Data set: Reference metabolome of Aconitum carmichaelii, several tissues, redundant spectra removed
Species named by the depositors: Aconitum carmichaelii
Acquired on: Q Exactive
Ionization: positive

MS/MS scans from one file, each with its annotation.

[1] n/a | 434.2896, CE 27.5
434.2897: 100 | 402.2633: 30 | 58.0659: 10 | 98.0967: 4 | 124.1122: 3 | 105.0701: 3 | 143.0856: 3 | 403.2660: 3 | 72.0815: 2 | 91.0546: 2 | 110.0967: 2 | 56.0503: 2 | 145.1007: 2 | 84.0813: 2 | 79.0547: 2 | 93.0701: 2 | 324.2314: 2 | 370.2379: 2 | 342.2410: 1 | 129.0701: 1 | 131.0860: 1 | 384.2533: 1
Ion C25H40NO5+, likely [M+H]+ of C25H39NO5; structure open. (p = 0.96).
Fragment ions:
- 434.2897 C25H40NO5+ (precursor)
- 402.2633 C24H36NO4+ (loss of CH4O)
- 384.2533 C24H34NO3+ (loss of CH6O2)
- 370.2379 C23H32NO3+ (loss of C2H8O2)
- 324.2314 C22H30NO+
- 145.1007 C11H13+
- 143.0856 C11H11+
- 131.0860 C10H11+
- 129.0701 C10H9+
- 124.1122 C8H14N+
- 110.0967 C7H12N+
- 105.0701 C8H9+
- 98.0967 C6H12N+
- 93.0701 C7H9+
- 91.0546 C7H7+
- 84.0813 C5H10N+
- 79.0547 C6H7+
- 72.0815 C4H10N+
- 58.0659 C3H8N+
- 56.0503 C3H6N+

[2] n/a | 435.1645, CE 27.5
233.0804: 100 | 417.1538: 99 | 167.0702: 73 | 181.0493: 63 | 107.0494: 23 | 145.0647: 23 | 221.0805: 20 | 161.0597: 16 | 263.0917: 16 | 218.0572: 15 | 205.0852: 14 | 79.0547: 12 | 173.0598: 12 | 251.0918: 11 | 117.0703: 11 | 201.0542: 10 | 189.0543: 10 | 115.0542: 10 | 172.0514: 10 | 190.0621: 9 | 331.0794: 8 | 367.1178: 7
Ion C22H27O9+, likely [M+H]+ of C22H26O9; structure open. Class: Furanoid lignans. (p = 0.97).
Fragment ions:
- 417.1538 C22H25O8+ (loss of H2O)
- 367.1178 C21H19O6+ (loss of CH8O3)
- 263.0917 C14H15O5+
- 251.0918 C13H15O5+
- 233.0804 C13H13O4+
- 221.0805 C12H13O4+
- 218.0572 C12H10O4+•
- 205.0852 C12H13O3+
- 201.0542 C12H9O3+
- 189.0543 C11H9O3+
- 181.0493 C9H9O4+
- 173.0598 C11H9O2+
- 167.0702 C9H11O3+
- 161.0597 C10H9O2+
- 145.0647 C10H9O+
- 117.0703 C9H9+
- 115.0542 C9H7+
- 107.0494 C7H7O+
- 79.0547 C6H7+
Candidates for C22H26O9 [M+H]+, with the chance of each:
- Ciwujiatone, COc1cc(C(=O)C2COC(c3cc(OC)c(O)c(OC)c3)C2CO)cc(OC)c1O 45%
- COc1cc(C2OCC3C2COC3(O)c2cc(OC)c(O)c(OC)c2)cc(OC)c1O (in silico) 3%
- none of these 52%

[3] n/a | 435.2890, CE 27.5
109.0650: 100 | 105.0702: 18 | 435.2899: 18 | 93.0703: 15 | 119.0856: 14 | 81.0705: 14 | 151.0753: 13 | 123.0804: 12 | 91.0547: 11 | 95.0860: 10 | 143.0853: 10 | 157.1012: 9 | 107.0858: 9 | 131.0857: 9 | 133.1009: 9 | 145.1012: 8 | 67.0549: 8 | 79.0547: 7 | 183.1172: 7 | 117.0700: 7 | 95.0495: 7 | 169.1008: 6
The ion is C29H39O3+. (p = 0.98).
Fragment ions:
- 435.2899 C29H39O3+ (precursor)
- 183.1172 C14H15+
- 169.1008 C13H13+
- 157.1012 C12H13+
- 151.0753 C9H11O2+
- 145.1012 C11H13+
- 143.0853 C11H11+
- 133.1009 C10H13+
- 131.0857 C10H11+
- 123.0804 C8H11O+
- 119.0856 C9H11+
- 117.0700 C9H9+
- 109.0650 C7H9O+
- 107.0858 C8H11+
- 105.0702 C8H9+
- 95.0860 C7H11+
- 95.0495 C6H7O+
- 93.0703 C7H9+
- 91.0547 C7H7+
- 81.0705 C6H9+
- 79.0547 C6H7+
- 67.0549 C5H7+
